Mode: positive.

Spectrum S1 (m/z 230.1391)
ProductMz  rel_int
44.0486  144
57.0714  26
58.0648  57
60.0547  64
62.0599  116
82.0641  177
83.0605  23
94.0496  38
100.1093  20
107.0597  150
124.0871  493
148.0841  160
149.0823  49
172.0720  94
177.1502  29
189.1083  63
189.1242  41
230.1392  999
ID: The ion is C12H16N5+. Likely class: Diazines.
Fragment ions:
m/z 230.1392 C12H16N5+ (precursor)
m/z 149.0823 C7H9N4+ loss of C5H7N
m/z 124.0871 C6H10N3+ loss of C6H6N2
m/z 107.0597 C6H7N2+ loss of C6H9N3
m/z 83.0605 C4H7N2+ loss of C8H9N3
m/z 82.0641 C5H8N+ loss of C7H8N4
m/z 58.0648 C3H8N+ loss of C9H8N4
m/z 44.0486 C2H6N+ loss of C10H10N4

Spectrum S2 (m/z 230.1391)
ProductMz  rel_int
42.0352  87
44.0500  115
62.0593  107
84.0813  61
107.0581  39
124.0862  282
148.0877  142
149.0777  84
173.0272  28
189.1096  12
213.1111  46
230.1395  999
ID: The ion is C12H16N5+.
Fragment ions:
m/z 230.1395 C12H16N5+ (precursor)
m/z 148.0877 C8H10N3+ loss of C4H6N2
m/z 124.0862 C6H10N3+ loss of C6H6N2
m/z 84.0813 C5H10N+ loss of C7H6N4
m/z 44.0500 C2H6N+ loss of C10H10N4

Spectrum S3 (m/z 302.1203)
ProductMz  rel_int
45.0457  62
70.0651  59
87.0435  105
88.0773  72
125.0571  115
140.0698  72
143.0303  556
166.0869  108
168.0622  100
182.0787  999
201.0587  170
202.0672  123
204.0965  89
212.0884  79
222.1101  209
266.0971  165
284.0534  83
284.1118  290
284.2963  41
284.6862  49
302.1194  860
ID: Ion C11H21NNaO7+, likely [M+Na]+ of C11H21NO7; structure open.
Fragment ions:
m/z 302.1194 C11H21NNaO7+ (precursor)
m/z 284.1118 C11H19NNaO6+ loss of H2O
m/z 222.1101 C10H17NNaO3+ loss of CH4O4
m/z 212.0884 C8H15NNaO4+ loss of C3H6O3
m/z 202.0672 C6H13NNaO5+ loss of C5H8O2
m/z 182.0787 C7H13NNaO3+ loss of C4H8O4
m/z 168.0622 C6H11NNaO3+ loss of C5H10O4
m/z 166.0869 C9H12NO2+ loss of C2H9NaO5
m/z 143.0303 C4H8NaO4+ loss of C7H13NO3
m/z 140.0698 C7H10NO2+ loss of C4H11NaO5
m/z 125.0571 C5H10NaO2+ loss of C6H11NO5
m/z 87.0435 C4H7O2+
m/z 70.0651 C4H8N+
Candidates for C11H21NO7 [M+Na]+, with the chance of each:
0.13 CC(C)C(NC(C=O)C(O)C(O)C(O)CO)C(=O)O
0.05 N-(1-deoxy-fructopyranos-1-yl)-valine betaine, CC(C)C(NCC1(O)OCC(O)C(O)C1O)C(=O)O
0.82 not listed

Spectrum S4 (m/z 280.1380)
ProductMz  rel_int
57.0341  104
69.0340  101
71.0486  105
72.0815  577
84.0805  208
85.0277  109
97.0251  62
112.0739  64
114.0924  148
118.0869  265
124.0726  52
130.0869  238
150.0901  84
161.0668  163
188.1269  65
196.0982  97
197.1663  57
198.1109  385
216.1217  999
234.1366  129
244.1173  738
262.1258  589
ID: Ion C11H22NO7+, likely [M+H]+ of C11H21NO7; structure open. Likely class: Carboxylic acids and derivatives.
Fragment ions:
m/z 244.1173 C11H18NO5+ loss of 2 H2O
m/z 216.1217 C10H18NO4+ loss of CH2O2 + H2O
m/z 188.1269 C9H18NO3+ loss of C2H4O4
m/z 130.0869 C6H12NO2+ loss of C5H10O5
m/z 118.0869 C5H12NO2+ loss of C6H10O5
m/z 85.0277 C4H5O2+ loss of C7H17NO5
m/z 84.0805 C5H10N+ loss of C6H12O7
m/z 72.0815 C4H10N+
m/z 71.0486 C4H7O+
m/z 69.0340 C4H5O+
m/z 57.0341 C3H5O+
Candidates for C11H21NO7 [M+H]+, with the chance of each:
0.22 CC(C)C(NCC(=O)C(O)C(O)C(O)CO)C(=O)O
0.20 N-(1-Deoxy-1-fructosyl)valine, CC(C)C(NCC1(O)OC(CO)C(O)C1O)C(=O)O
0.19 N-(1-deoxy-fructopyranos-1-yl)-valine betaine, CC(C)C(NCC1(O)OCC(O)C(O)C1O)C(=O)O
0.08 CC(C)C(NC(C=O)C(O)C(O)C(O)CO)C(=O)O
0.31 not listed

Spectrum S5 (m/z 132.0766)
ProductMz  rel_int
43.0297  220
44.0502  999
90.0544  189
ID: Best structure, with high confidence: Creatine, CN(CC(=O)O)C(=N)N (C4H9N3O2, [M+H]+). Likely class: Carboxylic acids and derivatives.
Fragment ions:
m/z 90.0544 C3H8NO2+ loss of CH2N2
m/z 44.0502 C2H6N+ loss of C2H4N2O2
Candidates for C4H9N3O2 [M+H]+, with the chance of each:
0.91 Creatine, CN(CC(=O)O)C(=N)N
0.09 not listed

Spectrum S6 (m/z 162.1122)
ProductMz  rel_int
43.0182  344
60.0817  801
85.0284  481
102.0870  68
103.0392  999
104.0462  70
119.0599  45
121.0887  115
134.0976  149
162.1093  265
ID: The ion is C7H16NO3+. Likely class: Organonitrogen compounds.
Fragment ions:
m/z 103.0392 C4H7O3+ loss of C3H9N
m/z 85.0284 C4H5O2+ loss of C3H11NO
m/z 60.0817 C3H10N+ loss of C4H6O3
m/z 43.0182 C2H3O+ loss of C5H13NO2

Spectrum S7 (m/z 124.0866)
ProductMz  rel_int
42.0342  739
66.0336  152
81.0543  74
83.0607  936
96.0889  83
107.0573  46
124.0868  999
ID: The ion is C6H10N3+.
Fragment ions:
m/z 124.0868 C6H10N3+ (precursor)
m/z 83.0607 C4H7N2+ loss of C2H3N
m/z 66.0336 C4H4N+ loss of C2H6N2
m/z 42.0342 C2H4N+ loss of C4H6N2

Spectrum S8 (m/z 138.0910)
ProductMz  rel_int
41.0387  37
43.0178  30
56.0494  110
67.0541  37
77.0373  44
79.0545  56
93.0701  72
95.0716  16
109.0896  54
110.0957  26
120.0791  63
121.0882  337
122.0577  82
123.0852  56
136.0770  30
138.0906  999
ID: Ion C8H12NO+, likely [M+H]+ of C8H11NO; structure open.
Fragment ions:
m/z 138.0906 C8H12NO+ (precursor)
m/z 121.0882 C8H11N+•
m/z 93.0701 C7H9+ loss of CH3NO
m/z 79.0545 C6H7+ loss of C2H5NO
m/z 67.0541 C5H7+ loss of C3H5NO
m/z 56.0494 C3H6N+ loss of C5H6O
m/z 43.0178 C2H3O+ loss of C6H9N
m/z 41.0387 C3H5+ loss of C5H7NO
Candidates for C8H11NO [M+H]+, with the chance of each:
0.16 CC1=CCC(C=NO)=CC1
0.14 5-oxa-1-azatricyclo[5.2.1.04,10]dec-7-ene, C1=C2COC3CCN(C1)C23
0.07 N-(4,4-dimethylcyclohexa-2,5-dien-1-ylidene)hydroxylamine, CC1(C)C=CC(=NO)C=C1
0.63 not listed

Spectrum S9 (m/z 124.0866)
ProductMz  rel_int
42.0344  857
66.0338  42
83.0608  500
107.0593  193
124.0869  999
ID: The ion is C6H10N3+.
Fragment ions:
m/z 124.0869 C6H10N3+ (precursor)
m/z 107.0593 C6H7N2+ loss of NH3
m/z 83.0608 C4H7N2+ loss of C2H3N
m/z 66.0338 C4H4N+ loss of C2H6N2
m/z 42.0344 C2H4N+ loss of C4H6N2

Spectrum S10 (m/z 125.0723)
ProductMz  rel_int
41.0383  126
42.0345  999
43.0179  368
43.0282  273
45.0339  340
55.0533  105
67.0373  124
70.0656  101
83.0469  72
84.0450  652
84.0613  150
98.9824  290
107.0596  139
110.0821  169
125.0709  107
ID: The ion is C6H9N2O+.
Fragment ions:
m/z 125.0709 C6H9N2O+ (precursor)
m/z 107.0596 C6H7N2+ loss of H2O
m/z 84.0450 C4H6NO+ loss of C2H3N
m/z 70.0656 C4H8N+ loss of C2HNO
m/z 55.0533 C4H7+ loss of C2H2N2O
m/z 45.0339 C2H5O+ loss of C4H4N2
m/z 43.0179 C2H3O+ loss of C4H6N2
m/z 42.0345 C2H4N+ loss of C4H5NO
m/z 41.0383 C3H5+ loss of C3H4N2O

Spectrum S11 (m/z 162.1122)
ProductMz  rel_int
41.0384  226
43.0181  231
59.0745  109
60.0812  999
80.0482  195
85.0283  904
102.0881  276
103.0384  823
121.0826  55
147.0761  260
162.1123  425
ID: The ion is C7H16NO3+. Likely class: Organonitrogen compounds.
Fragment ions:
m/z 162.1123 C7H16NO3+ (precursor)
m/z 103.0384 C4H7O3+ loss of C3H9N
m/z 85.0283 C4H5O2+ loss of C3H11NO
m/z 60.0812 C3H10N+ loss of C4H6O3
m/z 43.0181 C2H3O+ loss of C5H13NO2
m/z 41.0384 C3H5+ loss of C4H11NO3

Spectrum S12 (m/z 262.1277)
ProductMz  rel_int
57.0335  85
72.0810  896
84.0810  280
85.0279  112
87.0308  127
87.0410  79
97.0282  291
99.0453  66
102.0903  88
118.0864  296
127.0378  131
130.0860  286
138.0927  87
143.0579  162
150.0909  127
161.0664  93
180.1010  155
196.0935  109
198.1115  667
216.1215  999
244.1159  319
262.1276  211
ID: The ion is C11H20NO6+. Likely class: Carboxylic acids and derivatives.
Fragment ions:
m/z 262.1276 C11H20NO6+ (precursor)
m/z 216.1215 C10H18NO4+ loss of CH2O2
m/z 198.1115 C10H16NO3+ loss of CH2O2 + H2O
m/z 180.1010 C10H14NO2+ loss of CH6O4
m/z 150.0909 C9H12NO+ loss of C2H8O5
m/z 130.0860 C6H12NO2+ loss of C5H8O4
m/z 118.0864 C5H12NO2+ loss of C6H8O4
m/z 102.0903 C5H12NO+ loss of C6H8O5
m/z 97.0282 C5H5O2+ loss of C6H15NO4
m/z 85.0279 C4H5O2+ loss of C7H15NO4
m/z 84.0810 C5H10N+ loss of C6H10O6
m/z 72.0810 C4H10N+ loss of C7H10O6
m/z 57.0335 C3H5O+
Candidates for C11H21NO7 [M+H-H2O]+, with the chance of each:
0.15 N-(1-Deoxy-1-fructosyl)valine, CC(C)C(NCC1(O)OC(CO)C(O)C1O)C(=O)O
0.10 CC(C)C(NCC(=O)C(O)C(O)C(O)CO)C(=O)O
0.04 N-(1-deoxy-fructopyranos-1-yl)-valine betaine, CC(C)C(NCC1(O)OCC(O)C(O)C1O)C(=O)O
0.71 not listed

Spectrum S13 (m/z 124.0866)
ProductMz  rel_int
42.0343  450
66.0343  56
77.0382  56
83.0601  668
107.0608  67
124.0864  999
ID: The ion is C6H10N3+.
Fragment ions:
m/z 124.0864 C6H10N3+ (precursor)
m/z 107.0608 C6H7N2+ loss of NH3
m/z 83.0601 C4H7N2+ loss of C2H3N
m/z 66.0343 C4H4N+ loss of C2H6N2
m/z 42.0343 C2H4N+ loss of C4H6N2

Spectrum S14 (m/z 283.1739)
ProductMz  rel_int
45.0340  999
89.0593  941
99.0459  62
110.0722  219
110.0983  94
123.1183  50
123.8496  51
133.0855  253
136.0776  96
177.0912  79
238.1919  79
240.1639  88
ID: Best structure, with high confidence: Hexaethylene glycol, OCCOCCOCCOCCOCCOCCO (C12H26O7, [M+H]+). Likely class: Organooxygen compounds.
Fragment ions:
m/z 133.0855 C6H13O3+ (*CCOCCOCCO)
m/z 89.0593 C4H9O2+ (*CCOCCO)
m/z 45.0340 C2H5O+
Candidates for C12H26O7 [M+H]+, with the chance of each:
0.93 Hexaethylene glycol, OCCOCCOCCOCCOCCOCCO
0.07 not listed

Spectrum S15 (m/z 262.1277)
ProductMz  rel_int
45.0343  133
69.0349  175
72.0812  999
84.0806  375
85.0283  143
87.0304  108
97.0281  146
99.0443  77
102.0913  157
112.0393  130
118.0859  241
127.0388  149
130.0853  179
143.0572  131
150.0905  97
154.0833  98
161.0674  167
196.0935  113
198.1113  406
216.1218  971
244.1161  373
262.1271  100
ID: The ion is C11H20NO6+.
Fragment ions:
m/z 262.1271 C11H20NO6+ (precursor)
m/z 216.1218 C10H18NO4+ loss of CH2O2
m/z 198.1113 C10H16NO3+ loss of CH2O2 + H2O
m/z 150.0905 C9H12NO+ loss of C2H8O5
m/z 130.0853 C6H12NO2+ loss of C5H8O4
m/z 127.0388 C6H7O3+ loss of C5H13NO3
m/z 118.0859 C5H12NO2+ loss of C6H8O4
m/z 112.0393 C5H6NO2+ loss of C6H14O4
m/z 102.0913 C5H12NO+ loss of C6H8O5
m/z 99.0443 C5H7O2+ loss of C6H13NO4
m/z 97.0281 C5H5O2+ loss of C6H15NO4
m/z 85.0283 C4H5O2+ loss of C7H15NO4
m/z 84.0806 C5H10N+ loss of C6H10O6
m/z 72.0812 C4H10N+ loss of C7H10O6
m/z 45.0343 C2H5O+

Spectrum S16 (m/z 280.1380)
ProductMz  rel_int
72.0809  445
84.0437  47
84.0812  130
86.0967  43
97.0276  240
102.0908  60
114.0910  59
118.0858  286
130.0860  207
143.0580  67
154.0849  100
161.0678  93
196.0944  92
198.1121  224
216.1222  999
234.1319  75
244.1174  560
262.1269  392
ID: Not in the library, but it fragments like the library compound (CC(C)(C)C(N)C(=O)OCC(=O)C(O)C(O)C(O)CO) offset by -14.0157 = -CH2. Likely C11H21NO7, observed as [M+H]+. Probably one CH2 fewer (demethylated form or lower homolog); the site is not known. The formula is firmer than the structure.
Fragment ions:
m/z 262.1269 C11H20NO6+ loss of H2O
m/z 244.1174 C11H18NO5+ loss of 2 H2O
m/z 234.1319 C10H20NO5+ loss of CH2O2
m/z 216.1222 C10H18NO4+ loss of CH2O2 + H2O
m/z 198.1121 C10H16NO3+ loss of CH6O4
m/z 130.0860 C6H12NO2+ loss of C5H10O5
m/z 118.0858 C5H12NO2+ loss of C6H10O5
m/z 114.0910 C6H12NO+ loss of C5H10O6
m/z 102.0908 C5H12NO+ loss of C6H10O6
m/z 97.0276 C5H5O2+ loss of C6H17NO5
m/z 86.0967 C5H12N+ loss of C6H10O7
m/z 84.0812 C5H10N+ loss of C6H12O7
m/z 72.0809 C4H10N+

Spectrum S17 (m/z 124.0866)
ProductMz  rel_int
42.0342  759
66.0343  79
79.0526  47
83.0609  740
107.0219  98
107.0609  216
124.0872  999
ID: The ion is C6H10N3+.
Fragment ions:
m/z 124.0872 C6H10N3+ (precursor)
m/z 107.0609 C6H7N2+ loss of NH3
m/z 83.0609 C4H7N2+ loss of C2H3N
m/z 66.0343 C4H4N+ loss of C2H6N2
m/z 42.0342 C2H4N+ loss of C4H6N2

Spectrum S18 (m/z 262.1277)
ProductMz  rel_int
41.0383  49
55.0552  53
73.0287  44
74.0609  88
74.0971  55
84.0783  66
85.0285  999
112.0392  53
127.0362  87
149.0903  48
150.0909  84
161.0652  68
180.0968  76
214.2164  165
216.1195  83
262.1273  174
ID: The ion is C11H20NO6+.
Fragment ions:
m/z 262.1273 C11H20NO6+ (precursor)
m/z 150.0909 C9H12NO+ loss of C2H8O5
m/z 112.0392 C5H6NO2+ loss of C6H14O4
m/z 85.0285 C4H5O2+ loss of C7H15NO4
m/z 74.0971 C4H12N+ loss of C7H8O6
m/z 74.0609 C3H8NO+ loss of C8H12O5
m/z 73.0287 C3H5O2+ loss of C8H15NO4
m/z 41.0383 C3H5+

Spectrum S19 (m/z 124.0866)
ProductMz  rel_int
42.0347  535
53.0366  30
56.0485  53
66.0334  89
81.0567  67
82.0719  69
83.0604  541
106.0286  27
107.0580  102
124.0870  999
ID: The ion is C6H10N3+.
Fragment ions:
m/z 124.0870 C6H10N3+ (precursor)
m/z 83.0604 C4H7N2+ loss of C2H3N
m/z 66.0334 C4H4N+ loss of C2H6N2
m/z 56.0485 C3H6N+ loss of C3H4N2
m/z 42.0347 C2H4N+ loss of C4H6N2

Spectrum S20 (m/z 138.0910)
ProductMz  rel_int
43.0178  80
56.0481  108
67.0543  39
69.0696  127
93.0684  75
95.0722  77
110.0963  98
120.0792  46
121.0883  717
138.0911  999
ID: Ion C8H12NO+, likely [M+H]+ of C8H11NO; structure open.
Fragment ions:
m/z 138.0911 C8H12NO+ (precursor)
m/z 121.0883 C8H11N+•
m/z 110.0963 C7H12N+ loss of CO
m/z 69.0696 C5H9+ loss of C3H3NO
m/z 67.0543 C5H7+ loss of C3H5NO
m/z 43.0178 C2H3O+ loss of C6H9N
Candidates, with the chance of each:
0.25 2,4,6-Trimethylpyridine 1-oxide, Cc1cc(C)[n+]([O-])c(C)c1 as [M+H]+
0.13 1-hydroxy-2,4,5-trimethylpyridin-1-ium, Cc1cc(C)[n+](O)cc1C as [M]+
0.09 1-hydroxy-2,3,6-trimethylpyridin-1-ium, Cc1ccc(C)[n+](O)c1C as [M]+
0.07 1-hydroxy-2,3,4-trimethylpyridin-1-ium, Cc1cc[n+](O)c(C)c1C as [M]+
0.04 2,3,5-trimethyl-1-oxidopyridin-1-ium, Cc1cc(C)c(C)[n+]([O-])c1 as [M+H]+
0.42 not listed

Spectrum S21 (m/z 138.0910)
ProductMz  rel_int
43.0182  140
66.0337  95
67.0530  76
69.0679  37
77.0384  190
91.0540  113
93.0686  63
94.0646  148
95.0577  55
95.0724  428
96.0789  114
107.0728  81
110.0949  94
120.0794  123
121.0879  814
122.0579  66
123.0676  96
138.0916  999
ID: Ion C8H12NO+, likely [M+H]+ of C8H11NO; structure open.
Fragment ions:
m/z 138.0916 C8H12NO+ (precursor)
m/z 123.0676 C7H9NO+•
m/z 121.0879 C8H11N+•
m/z 94.0646 C6H8N+ loss of C2H4O
m/z 91.0540 C7H7+ loss of CH5NO
m/z 77.0384 C6H5+ loss of C2H7NO
m/z 66.0337 C4H4N+ loss of C4H8O
m/z 43.0182 C2H3O+ loss of C6H9N
Candidates, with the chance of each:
0.25 2,4,6-Trimethylpyridine 1-oxide, Cc1cc(C)[n+]([O-])c(C)c1 as [M+H]+
0.13 1-hydroxy-2,4,5-trimethylpyridin-1-ium, Cc1cc(C)[n+](O)cc1C as [M]+
0.09 1-hydroxy-2,3,6-trimethylpyridin-1-ium, Cc1ccc(C)[n+](O)c1C as [M]+
0.07 1-hydroxy-2,3,4-trimethylpyridin-1-ium, Cc1cc[n+](O)c(C)c1C as [M]+
0.04 2,3,5-trimethyl-1-oxidopyridin-1-ium, Cc1cc(C)c(C)[n+]([O-])c1 as [M+H]+
0.42 not listed

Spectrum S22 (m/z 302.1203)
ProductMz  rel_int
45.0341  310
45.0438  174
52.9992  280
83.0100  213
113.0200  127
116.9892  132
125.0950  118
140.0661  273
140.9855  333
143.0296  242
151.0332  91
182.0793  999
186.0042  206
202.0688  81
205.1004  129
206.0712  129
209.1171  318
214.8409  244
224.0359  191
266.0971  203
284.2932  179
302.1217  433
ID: No annotation.

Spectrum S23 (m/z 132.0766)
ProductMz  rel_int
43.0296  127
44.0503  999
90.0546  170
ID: Best structure, with high confidence: Creatine, CN(CC(=O)O)C(=N)N (C4H9N3O2, [M+H]+). Likely class: Carboxylic acids and derivatives.
Fragment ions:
m/z 90.0546 C3H8NO2+ loss of CH2N2
m/z 44.0503 C2H6N+ loss of C2H4N2O2
Candidates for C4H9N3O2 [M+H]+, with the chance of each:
0.91 Creatine, CN(CC(=O)O)C(=N)N
0.09 not listed

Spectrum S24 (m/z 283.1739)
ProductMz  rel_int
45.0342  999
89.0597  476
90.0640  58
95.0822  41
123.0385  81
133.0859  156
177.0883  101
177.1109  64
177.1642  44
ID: Best structure, with high confidence: Hexaethylene glycol, OCCOCCOCCOCCOCCOCCO (C12H26O7, [M+H]+). Likely class: Organooxygen compounds.
Fragment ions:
m/z 177.1109 C8H17O4+ (*CCOCCOCCOCCO)
m/z 133.0859 C6H13O3+ (*CCOCCOCCO)
m/z 89.0597 C4H9O2+ (*CCOCCO)
m/z 45.0342 C2H5O+
Candidates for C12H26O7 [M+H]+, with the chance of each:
0.94 Hexaethylene glycol, OCCOCCOCCOCCOCCOCCO
0.06 not listed

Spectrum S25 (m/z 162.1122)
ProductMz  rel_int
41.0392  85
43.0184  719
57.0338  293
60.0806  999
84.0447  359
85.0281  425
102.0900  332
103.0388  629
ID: The ion is C7H16NO3+.
Fragment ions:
m/z 103.0388 C4H7O3+ loss of C3H9N
m/z 85.0281 C4H5O2+ loss of C3H11NO
m/z 84.0447 C4H6NO+ loss of C3H10O2
m/z 60.0806 C3H10N+ loss of C4H6O3
m/z 57.0338 C3H5O+ loss of C4H11NO2
m/z 43.0184 C2H3O+ loss of C5H13NO2
m/z 41.0392 C3H5+ loss of C4H11NO3

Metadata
Species: Homo sapiens
Acquired on: 6545 Q-TOF LC/MS
Project: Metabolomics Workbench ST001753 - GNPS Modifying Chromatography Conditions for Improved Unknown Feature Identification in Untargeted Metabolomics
